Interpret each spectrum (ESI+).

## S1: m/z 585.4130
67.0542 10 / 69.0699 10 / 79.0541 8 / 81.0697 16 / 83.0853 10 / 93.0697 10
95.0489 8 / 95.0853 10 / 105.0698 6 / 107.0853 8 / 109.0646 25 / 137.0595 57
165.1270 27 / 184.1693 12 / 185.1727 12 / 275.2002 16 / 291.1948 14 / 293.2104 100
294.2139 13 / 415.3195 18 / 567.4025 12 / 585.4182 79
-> No confident match or formula. Observed at 523 s.

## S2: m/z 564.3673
57.0701 27 <C4H9+> / 69.0699 100 <C5H9+> / 81.0698 27 <C6H9+> / 83.0854 34 <C6H11+> / 95.0853 29 <C7H11+> / 109.1011 18 <C8H13+>
120.0442 16 <C7H6NO+> / 169.1006 16 <C13H13+> / 184.1694 26 <C11H22NO+> / 197.1326 16 <C15H17+> / 223.1476 17 <C17H19+> / 282.2785 18 <C18H36NO+>
283.1683 15 <C19H23O2+> / 301.1800 19 <C19H25O3+> / 323.2724 77 <C24H35+> / 325.2153 20 <C22H29O2+> / 335.2183 38 / 349.2880 43 <C26H37+>
363.3042 17 <C27H39+> / 391.2989 78 <C28H39O+> / 409.3094 39 <C28H41O2+> / 427.3198 52 <C28H43O3+>
-> Level 4: C35H50NO5+. Observed at 525 s.

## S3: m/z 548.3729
57.0701 11 <C4H9+> / 69.0699 54 <C5H9+> / 81.0697 15 <C6H9+> / 83.0854 18 <C6H11+> / 93.0698 7 <C7H9+> / 95.0854 10 <C7H11+>
107.0854 9 <C8H11+> / 109.0646 21 <C7H9O+> / 120.0442 10 <C7H6NO+> / 132.0442 43 <C8H6NO+> / 133.1010 10 <C10H13+> / 137.0595 32 <C8H9O2+>
147.1166 7 <C11H15+> / 148.0390 14 <C8H6NO2+> / 150.0547 100 <C8H8NO2+> / 165.1270 12 <C11H17O+> / 393.3143 15 <C28H41O+> / 420.2884 9 <C28H38NO2+>
512.3512 13 <C35H46NO2+> / 530.3620 55 <C35H48NO3+> / 531.3649 12 / 548.3729 32 <C35H50NO4+ precursor>
-> Tentative composition C35H50NO4+. Estimated probability 0.81. Observed at 530 s.

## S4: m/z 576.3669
55.0545 14 <C4H7+> / 57.0701 28 <C4H9+> / 67.0543 45 <C5H7+> / 69.0699 51 <C5H9+> / 71.0855 24 <C5H11+> / 79.0541 14 <C6H7+>
81.0698 100 <C6H9+> / 83.0854 29 <C6H11+> / 93.0698 24 <C7H9+> / 95.0854 74 <C7H11+> / 97.1011 20 <C7H13+> / 107.0854 22 <C8H11+>
109.1010 40 <C8H13+> / 119.0854 17 <C9H11+> / 121.1010 24 / 123.1166 21 <C9H15+> / 132.0441 14 <C8H6NO+> / 135.1166 14 <C10H15+>
150.0548 34 <C8H8NO2+> / 263.2352 21 / 268.0964 16 <C16H14NO3+> / 558.3555 37 <C36H48NO4+>
-> Precursor ion composition C36H50NO5+; no structure assigned. Observed at 531 s.

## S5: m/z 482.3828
58.0653 9 <C3H8N+> / 67.0542 24 <C5H7+> / 74.0599 60 <C3H8NO+> / 81.0698 12 <C6H9+> / 84.0443 9 <C4H6NO+> / 86.0598 12 <C4H8NO+>
93.0697 9 <C7H9+> / 95.0853 17 <C7H11+> / 109.1010 34 <C8H13+> / 112.0755 9 <C6H10NO+> / 114.0547 35 <C5H8NO2+> / 119.0854 9 <C9H11+>
128.0703 10 <C6H10NO2+> / 137.0959 11 <C9H13O+> / 182.1537 18 <C11H20NO+> / 198.1484 8 <C11H20NO2+> / 210.1484 40 <C12H20NO2+> / 228.1590 80 <C12H22NO3+>
364.2841 9 <C22H38NO3+> / 366.2621 9 <C21H36NO4+> / 464.3718 32 <C28H50NO4+> / 482.3828 100 <C28H52NO5+ precursor>
-> The ion is C28H52NO5+. Estimated probability 0.94. Observed at 533 s.

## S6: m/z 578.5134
57.0701 17 <C4H9+> / 60.0446 100 <C2H6NO+> / 67.0543 25 <C5H7+> / 69.0699 25 <C5H9+> / 71.0855 15 <C5H11+> / 79.0541 12 <C6H7+>
81.0698 33 <C6H9+> / 83.0854 20 <C6H11+> / 93.0697 19 <C7H9+> / 95.0854 35 <C7H11+> / 97.1010 14 <C7H13+> / 107.0854 14 <C8H11+>
109.1010 19 <C8H13+> / 121.1010 16 / 135.1167 12 <C10H15+> / 264.2681 38 <C18H34N+> / 282.2787 42 <C18H36NO+> / 300.2891 45 <C18H38NO2+>
318.2994 17 <C18H40NO3+> / 560.5026 73 <C36H66NO3+> / 561.5054 17 / 578.5181 24 <C36H68NO4+ precursor>
-> The ion is C36H68NO4+. Estimated probability 1.00. Observed at 536 s.

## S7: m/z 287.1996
69.0334 7 <C4H5O+> / 81.0697 7 <C6H9+> / 93.0696 6 <C7H9+> / 95.0853 7 <C7H11+> / 105.0697 5 <C8H9+> / 107.0853 8 <C8H11+>
109.1011 6 <C8H13+> / 113.0595 100 <C6H9O2+> / 131.0854 6 <C10H11+> / 133.1009 9 <C10H13+> / 139.0386 5 / 145.1009 9 <C11H13+>
165.0543 37 / 173.0956 6 <C12H13O+> / 191.1064 7 <C12H15O2+> / 211.1477 8 <C16H19+> / 229.1583 29 <C16H21O+> / 232.1092 5
241.1944 9 <C18H25+> / 251.1787 10 <C19H23+> / 269.1894 33 <C19H25O+> / 287.2003 80 <C19H27O2+ precursor>
-> The ion is C19H27O2+. Estimated probability 1.00. Observed at 536 s.

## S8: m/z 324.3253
55.0544 7 <C4H7+> / 57.0701 15 <C4H9+> / 62.0601 100 <C2H8NO+> / 67.0542 10 <C5H7+> / 69.0698 20 <C5H9+> / 71.0855 10 <C5H11+>
81.0697 23 <C6H9+> / 83.0853 25 <C6H11+> / 85.1010 7 <C6H13+> / 95.0854 22 <C7H11+> / 97.1010 22 <C7H13+> / 107.0853 8 <C8H11+>
109.1010 15 <C8H13+> / 111.1166 10 <C8H15+> / 121.1010 11 / 123.1166 7 <C9H15+> / 135.1167 13 <C10H15+> / 149.1322 8 <C11H17+>
284.2939 9 <C18H38NO+> / 289.2882 11 <C21H37+> / 307.2979 13 / 324.3255 43 <C21H42NO+ precursor>
-> The ion is C21H42NO+. Estimated probability 0.99. Observed at 538 s.

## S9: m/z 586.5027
57.0701 15 <C4H9+> / 67.0542 29 <C5H7+> / 69.0699 17 <C5H9+> / 71.0855 23 <C5H11+> / 81.0697 33 <C6H9+> / 83.0854 16 <C6H11+>
93.0697 18 <C7H9+> / 95.0854 34 <C7H11+> / 97.1010 16 <C7H13+> / 99.0804 13 <C6H11O+> / 107.0854 13 <C8H11+> / 109.1010 37 <C8H13+>
121.1008 15 / 133.1011 12 <C10H13+> / 137.0595 12 <C8H9O2+> / 137.0959 13 <C9H13O+> / 151.1117 11 <C10H15O+> / 161.1321 13 <C12H17+>
173.1172 24 <C9H17O3+> / 239.2363 15 <C16H31O+> / 277.2156 100 <C18H29O2+> / 295.2262 67 <C18H31O3+>
-> Likely formula C34H64O6 ([M+NH4]+, ion C34H68NO6+). Class: Fatty Acyls. Estimated probability 0.94. Observed at 553 s.

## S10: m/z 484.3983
58.0653 11 <C3H8N+> / 67.0543 24 <C5H7+> / 72.0443 9 <C3H6NO+> / 74.0599 51 <C3H8NO+> / 81.0698 9 <C6H9+> / 86.0599 13 <C4H8NO+>
93.0697 8 <C7H9+> / 95.0853 17 <C7H11+> / 109.1010 35 <C8H13+> / 112.0755 9 <C6H10NO+> / 114.0548 16 <C5H8NO2+> / 128.0703 12 <C6H10NO2+>
137.0959 12 <C9H13O+> / 182.1536 13 <C11H20NO+> / 210.1485 46 <C12H20NO2+> / 228.1590 81 <C12H22NO3+> / 294.2784 11 <C19H36NO+> / 312.2887 10 <C19H38NO2+>
366.2991 9 <C22H40NO3+> / 368.2783 26 <C21H38NO4+> / 466.3879 41 <C28H52NO4+> / 484.3992 100 <C28H54NO5+ precursor>
-> Likely formula C28H53NO5 ([M+H]+, ion C28H54NO5+). Estimated probability 0.83. Observed at 553 s.

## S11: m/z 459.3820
57.0701 10 <C4H9+> / 67.0543 7 <C5H7+> / 69.0698 9 <C5H9+> / 79.0541 15 <C6H7+> / 81.0697 20 <C6H9+> / 91.0540 6 <C7H7+>
93.0698 22 <C7H9+> / 95.0490 6 <C6H7O+> / 95.0853 8 <C7H11+> / 107.0853 14 <C8H11+> / 109.0646 53 <C7H9O+> / 117.0696 6 <C9H9+>
119.0854 10 <C9H11+> / 121.1009 18 / 127.0752 6 <C7H11O2+> / 135.1165 12 <C10H15+> / 137.0595 100 <C8H9O2+> / 145.1009 10 <C11H13+>
163.1113 33 <C11H15O+> / 273.1844 15 <C18H25O2+> / 291.1948 10 <C18H27O3+> / 459.3829 30 <C30H51O3+ precursor>
-> The ion is C30H51O3+. Estimated probability 0.94. Observed at 565 s.

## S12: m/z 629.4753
55.0545 7 <C4H7+> / 57.0337 5 <C3H5O+> / 67.0542 18 <C5H7+> / 69.0698 14 <C5H9+> / 79.0541 6 <C6H7+> / 81.0697 27 <C6H9+>
83.0853 13 <C6H11+> / 93.0697 8 <C7H9+> / 95.0853 22 <C7H11+> / 97.1010 6 <C7H13+> / 107.0853 7 <C8H11+> / 109.0646 20 <C7H9O+>
109.1010 10 <C8H13+> / 121.1009 5 / 123.1165 5 <C9H15+> / 133.1009 4 <C10H13+> / 137.0595 25 <C8H9O2+> / 165.1271 9 <C11H17O+>
275.2000 5 <C18H27O2+> / 337.2728 100 <C21H37O3+> / 338.2763 12 / 629.4760 5 <C39H65O6+ precursor>
-> Tentative composition C39H65O6+. This ion alone may not settle the call. Estimated probability 0.58. Observed at 568 s.

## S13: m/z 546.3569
57.0701 13 <C4H9+> / 69.0699 70 <C5H9+> / 81.0698 13 <C6H9+> / 83.0854 21 <C6H11+> / 93.0698 7 <C7H9+> / 95.0854 11 <C7H11+>
107.0854 9 <C8H11+> / 119.0853 7 <C9H11+> / 120.0442 8 <C7H6NO+> / 125.1323 7 <C9H17+> / 132.0441 20 <C8H6NO+> / 133.1011 10 <C10H13+>
145.1009 8 <C11H13+> / 148.0390 14 <C8H6NO2+> / 150.0547 49 <C8H8NO2+> / 385.3092 7 <C26H41O2+> / 420.2891 9 <C28H38NO2+> / 421.2958 7
510.3361 20 <C35H44NO2+> / 528.3463 75 <C35H46NO3+> / 529.3494 16 / 546.3568 100 <C35H48NO4+ precursor>
-> Formula only (level 4): ion C35H48NO4+; adduct uncertain. Observed at 568 s.

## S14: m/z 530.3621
57.0701 1 <C4H9+> / 69.0699 9 <C5H9+> / 81.0699 2 <C6H9+> / 83.0854 3 <C6H11+> / 95.0855 1 <C7H11+> / 107.0854 1 <C8H11+>
109.1009 1 <C8H13+> / 119.0854 1 <C9H11+> / 120.0443 1 <C7H6NO+> / 131.0856 1 <C10H11+> / 132.0442 7 <C8H6NO+> / 133.1010 2 <C10H13+>
147.1166 1 <C11H15+> / 150.0547 16 <C8H8NO2+> / 176.0703 2 <C10H10NO2+> / 381.3138 2 <C27H41O+> / 388.2251 1 <C26H30NO2+> / 393.3151 2 <C28H41O+>
406.2362 4 <C26H32NO3+> / 512.3517 6 <C35H46NO2+> / 513.3546 1 / 530.3622 100 <C35H48NO3+ precursor>
-> Precursor ion composition C35H48NO3+; no structure assigned. Observed at 581 s.

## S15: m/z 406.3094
55.0545 2 <C4H7+> / 57.0701 3 <C4H9+> / 69.0698 18 <C5H9+> / 81.0698 2 <C6H9+> / 83.0854 4 <C6H11+> / 95.0853 1 <C7H11+>
154.0495 3 / 188.1066 2 <C12H14NO+> / 210.1111 2 / 236.1412 1 / 248.1427 1 <C18H18N+> / 254.1533 2 <C17H20NO+>
262.1583 1 <C19H20N+> / 264.1744 1 <C19H22N+> / 266.1534 2 <C18H20NO+> / 280.1691 4 <C19H22NO+> / 281.1760 2 <C19H23NO+•> / 282.1844 3 <C19H24NO+>
362.2833 6 <C26H36N+> / 363.2900 1 / 388.2987 4 <C28H38N+> / 406.3094 100 <C28H40NO+ precursor>
-> Tentative composition C28H40NO+. This ion alone may not settle the call. Estimated probability 0.54. Observed at 583 s.

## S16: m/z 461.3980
57.0701 7 <C4H9+> / 67.0542 7 <C5H7+> / 71.0855 5 <C5H11+> / 79.0541 8 <C6H7+> / 81.0334 11 <C5H5O+> / 81.0697 16 <C6H9+>
83.0854 10 <C6H11+> / 91.0540 5 <C7H7+> / 93.0698 5 <C7H9+> / 95.0490 16 <C6H7O+> / 95.0854 5 <C7H11+> / 105.0697 5 <C8H9+>
107.0853 7 <C8H11+> / 109.0646 57 <C7H9O+> / 137.0595 100 <C8H9O2+> / 138.0628 5 / 147.1166 6 <C11H15+> / 155.0701 8 <C8H11O3+>
165.1271 41 <C11H17O+> / 275.2000 26 <C18H27O2+> / 293.2104 13 <C18H29O3+> / 461.3983 40 <C30H53O3+ precursor>
-> Tentative composition C30H53O3+. Estimated probability 0.62. Observed at 583 s.

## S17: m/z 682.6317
60.0445 40 <C2H6NO+> / 67.0542 5 <C5H7+> / 69.0698 5 <C5H9+> / 81.0697 8 <C6H9+> / 83.0853 6 <C6H11+> / 86.0599 5 <C4H8NO+>
95.0854 7 <C7H11+> / 97.1011 4 <C7H13+> / 109.1010 5 <C8H13+> / 119.0853 100 <C9H11+> / 120.0886 28 / 252.2675 5 <C17H34N+>
264.2679 23 <C18H34N+> / 265.2501 6 / 282.2785 45 <C18H36NO+> / 283.2818 4 / 300.2888 14 <C18H38NO2+> / 646.6086 6
664.6222 29 <C42H82NO4+> / 665.6260 8
-> Likely formula C42H83NO5 ([M+H]+, ion C42H84NO5+). Class: Sphingolipids. Estimated probability 0.93. Observed at 615 s.

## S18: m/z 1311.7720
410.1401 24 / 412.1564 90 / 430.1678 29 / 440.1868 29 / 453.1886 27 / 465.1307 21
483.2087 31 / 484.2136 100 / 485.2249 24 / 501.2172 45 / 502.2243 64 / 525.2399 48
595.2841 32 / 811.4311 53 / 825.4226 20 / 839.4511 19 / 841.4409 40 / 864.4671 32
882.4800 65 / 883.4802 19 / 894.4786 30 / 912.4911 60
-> No annotation. Observed at 636 s.

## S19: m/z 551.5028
55.0544 6 <C4H7+> / 57.0701 64 <C4H9+> / 67.0542 14 <C5H7+> / 69.0699 13 <C5H9+> / 71.0855 53 <C5H11+> / 81.0698 30 <C6H9+>
83.0854 24 <C6H11+> / 85.1010 36 <C6H13+> / 95.0854 47 <C7H11+> / 97.1011 12 <C7H13+> / 99.1168 3 <C7H15+> / 109.1010 24 <C8H13+>
111.1165 4 <C8H15+> / 123.1166 11 <C9H15+> / 137.1322 6 <C10H17+> / 239.2363 18 <C16H31O+> / 495.2645 4 / 551.5027 100 <C35H67O4+ precursor>
-> The ion is C35H67O4+. Class: Glycerolipids. Estimated probability 1.00. Observed at 723 s.

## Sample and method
Species: Alternaria
Instrument: Q Exactive
Study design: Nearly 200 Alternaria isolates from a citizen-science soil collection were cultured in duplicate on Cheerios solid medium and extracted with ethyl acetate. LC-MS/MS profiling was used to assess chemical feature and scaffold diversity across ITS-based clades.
Material: fungal culture extract
Time: 3 weeks
Extract: ethyl acetate
Method: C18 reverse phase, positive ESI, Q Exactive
Title: Chemical and Genetic Fungal Diversity
Accession: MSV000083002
